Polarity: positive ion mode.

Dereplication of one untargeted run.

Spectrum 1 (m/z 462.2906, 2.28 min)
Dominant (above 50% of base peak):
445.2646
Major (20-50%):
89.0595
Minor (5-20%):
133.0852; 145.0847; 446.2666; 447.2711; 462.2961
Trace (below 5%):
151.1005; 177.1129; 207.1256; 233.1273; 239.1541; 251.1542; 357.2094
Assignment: Ion C19H44NO11+, likely [M+NH4]+ of C19H40O11; structure open. Estimated probability 0.95.
Annotated peaks: 445.2646 C19H41O11+ loss of NH3 | 145.0847 C7H13O3+ | 133.0852 C6H13O3+ | 89.0595 C4H9O2+
Candidates for C19H40O11 [M+NH4]+, with the chance of each: OCCOCCOCCOCCOCCOCC(O)COCCOCCOCCO (in silico) (0.06) | OCCOCCOCCOCCOCC(O)COCCOCCOCCOCCO (in silico) (0.04) | not listed (0.90)

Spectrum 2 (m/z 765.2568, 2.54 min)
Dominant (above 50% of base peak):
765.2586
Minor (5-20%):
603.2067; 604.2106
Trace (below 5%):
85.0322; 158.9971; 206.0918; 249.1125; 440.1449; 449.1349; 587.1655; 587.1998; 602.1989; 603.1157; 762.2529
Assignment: [M+Na]+ of C34H46O18: Eleutheroside E, COc1cc(C2OCC3C(c4cc(OC)c(OC5OC(CO)C(O)C(O)C5O)c(OC)c4)OCC23)cc(OC)c1OC1OC(CO)C(O)C(O)C1O, or an isomer much like it. Estimated probability 1.00.
Annotated peaks: 765.2586 C34H46NaO18+ (precursor) | 440.1449 C24H24O8+•
Candidates for C34H46O18 [M+Na]+, with the chance of each: Eleutheroside E, COc1cc(C2OCC3C(c4cc(OC)c(OC5OC(CO)C(O)C(O)C5O)c(OC)c4)OCC23)cc(OC)c1OC1OC(CO)C(O)C(O)C1O (0.35) | COc1cc(C2OCC3C(c4cc(OC)c(OC5OC(OC)C(O)C(O)C5O)c(OC)c4)OCC23)cc(OC)c1OC1OC(CO)C(O)C(O)C1O (0.14) | COc1cc(C2OCC3C(c4cc(OC)c(OC5OC(CO)C(O)C(O)C5O)c(OC)c4)OCC23)cc(CO)c1OC1OC(CO)C(O)C(O)C1O (0.08) | COc1cc(C2OCC3C(c4ccc(OC)c(OC5OC(CO)C(O)C(O)C5O)c4OC)OCC23)cc(OC)c1OC1OC(CO)C(O)C(O)C1O (0.05) | not listed (0.38)

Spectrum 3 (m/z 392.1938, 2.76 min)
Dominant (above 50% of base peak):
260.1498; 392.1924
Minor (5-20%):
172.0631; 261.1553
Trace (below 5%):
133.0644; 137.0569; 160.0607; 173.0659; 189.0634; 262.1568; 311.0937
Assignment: Ion C18H26N5O5+, likely [M+H]+ of C18H25N5O5; structure open. Likely class: Purine nucleosides. Estimated probability 0.95.
Annotated peaks: 392.1924 C18H26N5O5+ (precursor) | 260.1498 C13H18N5O+ loss of C5H8O4
Candidates for C18H25N5O5 [M+H]+, with the chance of each: CCCCCC(O)c1cnc2c3ncn(C4OC(CO)C(O)C4O)c3ncn12 (in silico) (0.19) | CCCCCC(O)C#Cc1nc(N)c2ncn(C3OC(CO)C(O)C3O)c2n1 (0.12) | not listed (0.69)

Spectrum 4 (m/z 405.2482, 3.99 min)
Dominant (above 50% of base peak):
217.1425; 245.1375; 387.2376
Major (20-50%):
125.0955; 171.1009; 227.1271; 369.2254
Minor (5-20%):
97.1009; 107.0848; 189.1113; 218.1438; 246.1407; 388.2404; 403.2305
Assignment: Ion formula C20H37O8+; adduct and structure open. Likely class: Fatty Acyls. Estimated probability 1.00.
Annotated peaks: 387.2376 C20H35O7+ loss of H2O | 369.2254 C20H33O6+ loss of 2 H2O | 245.1375 C12H21O5+ loss of C8H16O3 | 227.1271 C12H19O4+ loss of C8H18O4 | 217.1425 C11H21O4+ loss of C9H16O4 | 189.1113 C9H17O4+ | 171.1009 C9H15O3+ | 125.0955 C8H13O+ | 107.0848 C8H11+ | 97.1009 C7H13+

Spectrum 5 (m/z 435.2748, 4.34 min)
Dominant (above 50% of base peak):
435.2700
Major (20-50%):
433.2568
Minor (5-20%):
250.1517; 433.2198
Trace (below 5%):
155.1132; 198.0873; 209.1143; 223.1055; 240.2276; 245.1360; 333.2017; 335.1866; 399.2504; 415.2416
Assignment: No annotation.
